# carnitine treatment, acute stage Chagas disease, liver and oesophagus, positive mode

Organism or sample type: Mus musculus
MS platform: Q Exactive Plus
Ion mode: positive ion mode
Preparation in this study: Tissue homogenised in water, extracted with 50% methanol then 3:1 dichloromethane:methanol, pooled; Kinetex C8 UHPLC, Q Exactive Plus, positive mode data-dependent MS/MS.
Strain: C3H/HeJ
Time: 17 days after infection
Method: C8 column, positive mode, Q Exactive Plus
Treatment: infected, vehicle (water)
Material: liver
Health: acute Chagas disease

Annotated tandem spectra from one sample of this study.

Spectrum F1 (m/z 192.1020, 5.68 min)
[91.055,28.4] C7H7+ (loss of C4H7NO2); [105.070,47.0] C8H9+ (loss of C3H5NO2); [120.081,66.4] C8H10N+ (loss of C3H4O2); [120.949,41.9]; [121.957,27.0]; [122.965,78.3]; [123.972,45.5]; [125.964,41.7]; [135.044,38.9] C8H7O2+ (loss of C3H7N); [146.096,100.0] C10H12N+ (loss of CH2O2); [148.076,32.1] C9H10NO+ (loss of C2H4O); [155.974,25.5]; [178.991,24.6]; [192.101,79.6] C11H14NO2+ precursor
The ion is C11H14NO2+. Confidence 0.99.

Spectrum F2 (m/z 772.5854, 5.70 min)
[56.050,3.8]; [60.081,6.4] C3H10N+; [70.066,19.1] C4H8N+; [72.081,5.9] C4H10N+; [84.045,5.7] C4H6NO+; [84.081,11.0] C5H10N+; [86.097,42.3] C5H12N+; [98.984,3.5]; [110.071,4.6]; [120.081,4.6] C8H10N+; [125.000,21.1] C2H6O4P+; [129.102,5.4]; [184.073,100.0] C5H15NO4P+; [185.077,4.6]
The ion is C43H83NO8P+. Likely class: Glycerophospholipids. Confidence 0.94.

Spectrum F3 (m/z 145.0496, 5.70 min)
[53.039,6.1] C4H5+ (loss of C2H4O4); [62.930,14.5]; [71.050,30.7] C4H7O+ (loss of C2H2O3); [81.034,11.5] C5H5O+ (loss of CH2O2 + H2O); [86.060,6.3]; [98.060,8.3]; [98.097,7.2]; [99.044,100.0] C5H7O2+ (loss of CH2O2); [100.048,7.2]; [120.965,6.6]; [121.966,32.5]; [123.964,13.0]; [127.039,21.6] C6H7O3+ (loss of H2O); [145.049,10.4] C6H9O4+ precursor
The ion is C6H9O4+. Confidence 1.00.

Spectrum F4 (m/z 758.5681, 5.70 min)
[60.081,5.9] C3H10N+; [71.074,2.9]; [86.097,30.5] C5H12N+; [98.984,3.1]; [125.000,20.3] C2H6O4P+; [184.073,100.0] C5H15NO4P+; [185.077,4.2]
Level 3: PC 34:2 | C42H80NO8P | [M+H]+.

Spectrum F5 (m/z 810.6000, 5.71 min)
[60.081,6.2] C3H10N+; [70.066,3.2]; [71.074,3.6]; [86.097,34.0] C5H12N+; [98.984,3.7]; [104.107,2.4]; [125.000,21.9] C2H6O4P+; [184.073,100.0] C5H15NO4P+; [185.077,4.0]
[M+H]+ of PC 38:4, C46H84NO8P (rule-based lipid annotation).

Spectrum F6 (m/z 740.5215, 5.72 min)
[57.071,47.0] C4H9+; [67.055,58.6] C5H7+; [70.066,77.1] C4H8N+; [71.086,30.0] C5H11+; [79.055,32.7] C6H7+; [81.070,50.8] C6H9+; [84.081,47.3] C5H10N+; [86.097,50.0] C5H12N+; [91.055,56.6] C7H7+; [95.086,50.9] C7H11+; [313.273,47.8] C19H37O3+; [599.503,100.0] C39H67O4+ (loss of C2H8NO4P); [600.506,41.0]; [601.517,38.1]
The ion is C41H75NO8P+. Likely class: Glycerophospholipids. Confidence 1.00.

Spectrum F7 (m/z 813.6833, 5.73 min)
[60.081,5.8] C3H10N+; [70.066,3.1]; [71.073,3.4]; [84.081,2.3]; [86.097,31.8] C5H12N+; [98.984,3.4]; [104.107,2.6]; [125.000,23.1] C2H6O4P+; [184.073,100.0] C5H15NO4P+; [185.077,5.1]
Level 3: SM 42:2;O2 | C47H93N2O6P | [M+H]+.

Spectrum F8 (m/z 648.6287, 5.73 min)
[56.050,11.2] C3H6N+; [70.066,25.9] C4H8N+; [72.081,8.9] C4H10N+; [81.070,8.6] C6H9+; [82.066,23.2] C5H8N+; [84.045,11.3] C4H6NO+; [84.081,19.2] C5H10N+; [86.097,22.8]; [129.102,11.5]; [184.073,11.5]; [252.268,8.6] C17H34N+; [264.268,100.0] C18H34N+; [265.272,15.5]; [282.279,9.2] C18H36NO+
Fragments are those of a ceramide. Mass fits Cer 18:1;O2/24:1, C42H81NO3, as [M+H]+.
